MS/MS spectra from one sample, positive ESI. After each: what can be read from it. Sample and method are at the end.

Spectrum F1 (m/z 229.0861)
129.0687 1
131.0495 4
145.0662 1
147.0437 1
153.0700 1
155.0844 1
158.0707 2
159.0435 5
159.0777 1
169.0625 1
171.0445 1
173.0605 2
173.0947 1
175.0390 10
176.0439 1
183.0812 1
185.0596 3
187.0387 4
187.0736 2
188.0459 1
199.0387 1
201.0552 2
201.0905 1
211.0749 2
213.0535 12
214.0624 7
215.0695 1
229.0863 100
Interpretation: Ion formula C14H13O3+; adduct and structure open. Confidence 1.00. Observed at 12.5 min.
Annotated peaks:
m/z 131.0495 C9H7O+ loss of C5H6O2
m/z 147.0437 C9H7O2+ loss of C5H6O
m/z 153.0700 C12H9+ loss of C2H4O3
m/z 155.0844 C12H11+ loss of C2H2O3
m/z 159.0435 C10H7O2+ loss of C4H6O
m/z 171.0445 C11H7O2+ loss of C3H6O
m/z 173.0605 C11H9O2+ loss of C3H4O
m/z 175.0390 C10H7O3+ loss of C4H6
m/z 183.0812 C13H11O+ loss of CH2O2
m/z 185.0596 C12H9O2+ loss of C2H4O
m/z 187.0387 C11H7O3+ loss of C3H6
m/z 199.0387 C12H7O3+ loss of C2H6
m/z 201.0552 C12H9O3+ loss of C2H4
m/z 201.0905 C13H13O2+ loss of CO
m/z 211.0749 C14H11O2+ loss of H2O
m/z 213.0535 C13H9O3+ loss of CH4
m/z 214.0624 C13H10O3+•
m/z 215.0695 C13H11O3+ loss of CH2
m/z 229.0863 C14H13O3+ precursor

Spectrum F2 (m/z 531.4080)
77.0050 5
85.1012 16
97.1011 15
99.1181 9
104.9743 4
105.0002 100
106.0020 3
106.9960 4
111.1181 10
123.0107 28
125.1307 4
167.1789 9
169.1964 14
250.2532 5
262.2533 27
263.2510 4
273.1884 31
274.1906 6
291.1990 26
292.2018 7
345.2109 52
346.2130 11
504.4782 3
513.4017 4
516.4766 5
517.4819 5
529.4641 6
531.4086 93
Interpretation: C30H58O5S, [M+H]+, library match (level 2). SMILES CCCCCCCCCCCCOC(=O)CCSCCC(=O)OCCCCCCC(O)CCCCC Branching and double-bond position are not determined by this spectrum. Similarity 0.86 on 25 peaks. Observed at 12.5 min.
Annotated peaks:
m/z 77.0050 C2H5OS+
m/z 85.1012 C6H13+
m/z 97.1011 C7H13+
m/z 105.0002 C3H5O2S+
m/z 123.0107 C3H7O3S+
m/z 167.1789 C12H23+
m/z 273.1884 C15H29O2S+
m/z 291.1990 C15H31O3S+
m/z 345.2109 C18H33O4S+ loss of C12H26O
m/z 531.4086 C30H59O5S+ precursor

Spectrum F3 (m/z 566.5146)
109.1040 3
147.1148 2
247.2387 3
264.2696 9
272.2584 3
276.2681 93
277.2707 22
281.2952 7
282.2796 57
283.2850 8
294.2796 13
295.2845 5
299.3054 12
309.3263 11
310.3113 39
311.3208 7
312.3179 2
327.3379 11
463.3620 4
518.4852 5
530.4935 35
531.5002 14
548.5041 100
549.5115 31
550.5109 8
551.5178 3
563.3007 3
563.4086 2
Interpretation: C35H68NO4+; most likely C35H67NO4 as [M+H]+. No structure assigned. Confidence 0.99. Observed at 12.7 min.
Annotated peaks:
m/z 264.2696 C18H34N+
m/z 276.2681 C19H34N+
m/z 282.2796 C18H36NO+
m/z 294.2796 C19H36NO+
m/z 310.3113 C20H40NO+
m/z 530.4935 C35H64NO2+ loss of 2 H2O
m/z 531.5002 C35H65NO2+•
m/z 548.5041 C35H66NO3+ loss of H2O

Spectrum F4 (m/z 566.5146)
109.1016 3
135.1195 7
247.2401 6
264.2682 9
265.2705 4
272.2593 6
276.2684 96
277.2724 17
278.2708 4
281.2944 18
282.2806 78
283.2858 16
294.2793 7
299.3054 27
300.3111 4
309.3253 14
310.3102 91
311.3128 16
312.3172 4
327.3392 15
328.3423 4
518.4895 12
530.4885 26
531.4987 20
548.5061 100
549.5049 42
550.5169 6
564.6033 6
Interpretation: C35H68NO4+; most likely C35H67NO4 as [M+H]+. No structure assigned. Confidence 0.99. Observed at 12.7 min.
Annotated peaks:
m/z 264.2682 C18H34N+
m/z 272.2593 C16H34NO2+
m/z 276.2684 C19H34N+
m/z 282.2806 C18H36NO+
m/z 294.2793 C19H36NO+
m/z 310.3102 C20H40NO+
m/z 518.4895 C34H64NO2+ loss of CH4O2
m/z 531.4987 C35H65NO2+•
m/z 548.5061 C35H66NO3+ loss of H2O

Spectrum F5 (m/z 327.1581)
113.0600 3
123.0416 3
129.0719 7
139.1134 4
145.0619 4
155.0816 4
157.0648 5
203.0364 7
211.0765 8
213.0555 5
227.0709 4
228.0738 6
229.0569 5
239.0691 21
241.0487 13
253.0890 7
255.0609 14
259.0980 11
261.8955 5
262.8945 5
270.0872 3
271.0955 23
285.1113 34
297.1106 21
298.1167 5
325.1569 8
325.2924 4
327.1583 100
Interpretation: C20H23O4+; most likely C20H22O4 as [M+H]+. No structure assigned. Confidence 0.93. Observed at 12.8 min.
Possible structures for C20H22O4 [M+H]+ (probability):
Dentatin, C=CC(C)(C)c1c2c(c(OC)c3ccc(=O)oc13)C=CC(C)(C)O2 (0.29)
C=CC(C)(C)c1c(OC)c2c(c3ccc(=O)oc13)OC(C)(C)C=C2 (0.17)
none of these (0.54)
Annotated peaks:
m/z 113.0600 C6H9O2+
m/z 157.0648 C11H9O+ loss of C9H14O3
m/z 211.0765 C14H11O2+ loss of C6H12O2
m/z 213.0555 C13H9O3+ loss of C7H14O
m/z 227.0709 C14H11O3+ loss of C6H12O
m/z 239.0691 C15H11O3+ loss of C5H12O
m/z 241.0487 C14H9O4+ loss of C6H14
m/z 259.0980 C15H15O4+ loss of C5H8
m/z 270.0872 C16H14O4+•
m/z 271.0955 C16H15O4+ loss of C4H8
m/z 285.1113 C17H17O4+ loss of C3H6
m/z 297.1106 C18H17O4+ loss of C2H6
m/z 327.1583 C20H23O4+ precursor

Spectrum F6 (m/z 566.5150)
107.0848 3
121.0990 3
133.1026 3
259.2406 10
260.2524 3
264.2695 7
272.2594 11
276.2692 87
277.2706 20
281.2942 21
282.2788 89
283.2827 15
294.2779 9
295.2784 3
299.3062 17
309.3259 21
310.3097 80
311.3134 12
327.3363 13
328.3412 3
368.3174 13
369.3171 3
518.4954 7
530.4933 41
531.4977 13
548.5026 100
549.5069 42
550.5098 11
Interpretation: C35H68NO4+; most likely C35H67NO4 as [M+H]+. No structure assigned. Confidence 1.00. Observed at 12.8 min.
Annotated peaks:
m/z 259.2406 C19H31+
m/z 264.2695 C18H34N+
m/z 272.2594 C16H34NO2+
m/z 276.2692 C19H34N+
m/z 282.2788 C18H36NO+
m/z 294.2779 C19H36NO+
m/z 310.3097 C20H40NO+
m/z 368.3174 C22H42NO3+ loss of C13H26O
m/z 518.4954 C34H64NO2+ loss of CH4O2
m/z 530.4933 C35H64NO2+ loss of 2 H2O
m/z 548.5026 C35H66NO3+ loss of H2O

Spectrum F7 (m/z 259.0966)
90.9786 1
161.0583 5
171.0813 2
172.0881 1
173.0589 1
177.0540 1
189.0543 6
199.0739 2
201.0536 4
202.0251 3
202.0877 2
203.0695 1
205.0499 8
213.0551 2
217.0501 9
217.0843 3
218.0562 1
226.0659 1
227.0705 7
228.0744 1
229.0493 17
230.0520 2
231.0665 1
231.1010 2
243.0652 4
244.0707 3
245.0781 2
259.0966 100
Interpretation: C15H15O4+; most likely C15H14O4 as [M+H]+. No structure assigned. Confidence 0.90. Observed at 13.0 min.
Possible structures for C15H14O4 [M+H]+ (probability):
Xanthoxyletin, COc1c2c(cc3oc(=O)ccc13)OC(C)(C)C=C2 (0.24)
5-Methoxyseselin, COc1cc2c(c3oc(=O)ccc13)C=CC(C)(C)O2 (0.07)
none of these (0.69)
Annotated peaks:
m/z 171.0813 C12H11O+ loss of C3H4O3
m/z 173.0589 C11H9O2+ loss of C4H6O2
m/z 177.0540 C10H9O3+ loss of C5H6O
m/z 189.0543 C11H9O3+ loss of C4H6O
m/z 199.0739 C13H11O2+ loss of C2H4O2
m/z 201.0536 C12H9O3+ loss of C3H6O
m/z 202.0251 C11H6O4+•
m/z 203.0695 C12H11O3+ loss of C3H4O
m/z 205.0499 C11H9O4+ loss of C4H6
m/z 213.0551 C13H9O3+ loss of C2H6O
m/z 217.0501 C12H9O4+ loss of C3H6
m/z 217.0843 C13H13O3+ loss of C2H2O
m/z 227.0705 C14H11O3+ loss of CH4O
m/z 229.0493 C13H9O4+ loss of C2H6
m/z 231.0665 C13H11O4+ loss of C2H4
m/z 231.1010 C14H15O3+ loss of CO
m/z 243.0652 C14H11O4+ loss of CH4
m/z 259.0966 C15H15O4+ precursor

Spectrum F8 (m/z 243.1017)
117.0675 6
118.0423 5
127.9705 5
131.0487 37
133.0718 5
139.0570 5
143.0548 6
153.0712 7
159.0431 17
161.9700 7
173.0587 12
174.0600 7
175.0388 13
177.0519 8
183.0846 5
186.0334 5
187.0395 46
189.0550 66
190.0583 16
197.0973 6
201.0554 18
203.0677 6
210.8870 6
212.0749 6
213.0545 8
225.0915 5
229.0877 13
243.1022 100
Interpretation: Ion formula C15H15O3+; adduct and structure open. Confidence 1.00. Observed at 13.0 min.
Annotated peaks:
m/z 131.0487 C9H7O+ loss of C6H8O2
m/z 159.0431 C10H7O2+ loss of C5H8O
m/z 173.0587 C11H9O2+ loss of C4H6O
m/z 175.0388 C10H7O3+ loss of C5H8
m/z 187.0395 C11H7O3+ loss of C4H8
m/z 189.0550 C11H9O3+ loss of C4H6
m/z 201.0554 C12H9O3+ loss of C3H6
m/z 213.0545 C13H9O3+ loss of C2H6
m/z 225.0915 C15H13O2+ loss of H2O
m/z 243.1022 C15H15O3+ precursor

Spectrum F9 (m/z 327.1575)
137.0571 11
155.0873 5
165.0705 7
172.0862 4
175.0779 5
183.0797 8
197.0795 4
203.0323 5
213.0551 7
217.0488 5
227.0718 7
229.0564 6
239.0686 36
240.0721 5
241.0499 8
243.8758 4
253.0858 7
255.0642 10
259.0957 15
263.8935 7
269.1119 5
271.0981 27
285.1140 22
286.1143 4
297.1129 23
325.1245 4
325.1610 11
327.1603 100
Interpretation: C20H23O4+; most likely C20H22O4 as [M+H]+. No structure assigned. Confidence 0.94. Observed at 13.3 min.
Possible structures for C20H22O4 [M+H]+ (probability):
Dentatin, C=CC(C)(C)c1c2c(c(OC)c3ccc(=O)oc13)C=CC(C)(C)O2 (0.29)
C=CC(C)(C)c1c(OC)c2c(c3ccc(=O)oc13)OC(C)(C)C=C2 (0.17)
none of these (0.54)
Annotated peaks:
m/z 165.0705 C13H9+ loss of C7H14O4
m/z 183.0797 C13H11O+ loss of C7H12O3
m/z 197.0795 C10H13O4+ loss of C10H10
m/z 213.0551 C13H9O3+ loss of C7H14O
m/z 217.0488 C12H9O4+ loss of C8H14
m/z 239.0686 C15H11O3+ loss of C5H12O
m/z 241.0499 C14H9O4+ loss of C6H14
m/z 253.0858 C16H13O3+ loss of C4H10O
m/z 255.0642 C15H11O4+ loss of C5H12
m/z 259.0957 C15H15O4+ loss of C5H8
m/z 271.0981 C16H15O4+ loss of C4H8
m/z 297.1129 C18H17O4+ loss of C2H6
m/z 327.1603 C20H23O4+ precursor

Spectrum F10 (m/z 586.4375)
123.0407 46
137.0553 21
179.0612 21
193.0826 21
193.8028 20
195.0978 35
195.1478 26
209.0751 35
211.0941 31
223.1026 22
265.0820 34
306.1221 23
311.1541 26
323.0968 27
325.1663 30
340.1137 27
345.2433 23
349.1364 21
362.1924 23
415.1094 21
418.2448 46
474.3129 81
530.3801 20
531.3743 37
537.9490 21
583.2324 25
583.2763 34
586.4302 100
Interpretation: Unassigned. Observed at 13.4 min.

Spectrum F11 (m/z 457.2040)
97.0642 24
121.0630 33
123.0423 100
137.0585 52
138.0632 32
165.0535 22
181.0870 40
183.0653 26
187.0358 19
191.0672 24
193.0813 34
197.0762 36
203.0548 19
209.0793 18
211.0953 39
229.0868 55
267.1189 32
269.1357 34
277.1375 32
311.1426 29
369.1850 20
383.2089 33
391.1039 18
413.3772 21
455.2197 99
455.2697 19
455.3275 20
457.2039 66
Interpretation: No annotation. Observed at 13.4 min.

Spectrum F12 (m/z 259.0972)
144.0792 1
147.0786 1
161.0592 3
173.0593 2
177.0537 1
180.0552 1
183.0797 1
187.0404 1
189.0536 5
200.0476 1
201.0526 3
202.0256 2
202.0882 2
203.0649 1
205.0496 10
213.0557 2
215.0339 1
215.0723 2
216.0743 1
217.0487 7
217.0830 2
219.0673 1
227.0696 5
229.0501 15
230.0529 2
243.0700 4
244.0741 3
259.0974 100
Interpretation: C15H15O4+; most likely C15H14O4 as [M+H]+. No structure assigned. Confidence 0.88. Observed at 13.5 min.
Possible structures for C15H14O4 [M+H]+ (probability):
Xanthoxyletin, COc1c2c(cc3oc(=O)ccc13)OC(C)(C)C=C2 (0.24)
5-Methoxyseselin, COc1cc2c(c3oc(=O)ccc13)C=CC(C)(C)O2 (0.07)
none of these (0.69)
Annotated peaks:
m/z 161.0592 C10H9O2+ loss of C5H6O2
m/z 173.0593 C11H9O2+ loss of C4H6O2
m/z 177.0537 C10H9O3+ loss of C5H6O
m/z 183.0797 C13H11O+ loss of C2H4O3
m/z 189.0536 C11H9O3+ loss of C4H6O
m/z 202.0256 C11H6O4+•
m/z 205.0496 C11H9O4+ loss of C4H6
m/z 213.0557 C13H9O3+ loss of C2H6O
m/z 215.0339 C12H7O4+ loss of C3H8
m/z 217.0487 C12H9O4+ loss of C3H6
m/z 227.0696 C14H11O3+ loss of CH4O
m/z 229.0501 C13H9O4+ loss of C2H6
m/z 244.0741 C14H12O4+•
m/z 259.0974 C15H15O4+ precursor

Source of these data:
Species: Citrus sinensis
Mass spectrometer: maXis 4G
Preparation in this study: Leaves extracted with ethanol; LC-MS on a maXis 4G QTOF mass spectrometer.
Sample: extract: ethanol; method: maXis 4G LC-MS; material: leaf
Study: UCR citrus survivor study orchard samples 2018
